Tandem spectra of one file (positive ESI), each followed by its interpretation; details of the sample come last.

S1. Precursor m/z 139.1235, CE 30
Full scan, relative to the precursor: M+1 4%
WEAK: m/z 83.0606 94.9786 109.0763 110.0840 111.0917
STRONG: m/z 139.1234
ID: C8H15N2+; most likely C8H14N2 as [M+H]+. No structure assigned. Estimated probability 0.81. It comes off at 10.2 min.
Assigned peaks: 83.0606 = C4H7N2+ loss of C4H8 | 109.0763 = C6H9N2+ loss of C2H6 | 111.0917 = C6H11N2+ loss of C2H4 | 139.1234 = precursor

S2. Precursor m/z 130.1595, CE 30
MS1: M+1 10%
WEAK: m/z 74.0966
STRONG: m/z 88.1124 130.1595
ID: The ion is C8H20N+. Class: Organonitrogen compounds. Estimated probability 1.00. It comes off at 10.2 min.
Assigned peaks: 74.0966 = C4H12N+ loss of C4H8 | 88.1124 = C5H14N+ loss of C3H6 | 130.1595 = precursor

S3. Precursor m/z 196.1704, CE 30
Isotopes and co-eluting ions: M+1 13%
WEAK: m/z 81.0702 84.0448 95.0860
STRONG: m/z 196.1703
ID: The ion is C12H22NO+. Estimated probability 1.00. It comes off at 10.2 min.
Assigned peaks: 81.0702 = C6H9+ | 84.0448 = C4H6NO+ | 95.0860 = C7H11+ | 196.1703 = precursor

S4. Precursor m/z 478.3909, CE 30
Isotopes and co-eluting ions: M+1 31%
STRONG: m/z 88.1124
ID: The ion is C29H52NO4+. Class: Steroids and steroid derivatives. Estimated probability 0.92. It comes off at 10.2 min.
Assigned peaks: 88.1124 = C5H14N+

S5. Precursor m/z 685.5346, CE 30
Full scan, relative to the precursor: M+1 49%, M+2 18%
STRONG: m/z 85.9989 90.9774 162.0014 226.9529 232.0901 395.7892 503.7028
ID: Not annotated. It comes off at 10.1 min.

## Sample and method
Sample origin: Homo sapiens
Mass spectrometer: Thermo Q Exactive Plus Orbitrap
Sample metadata: method: CSH, positive mode; time: time point 5; material: jejunum lumen supernatant; factor: Time point 5
Study: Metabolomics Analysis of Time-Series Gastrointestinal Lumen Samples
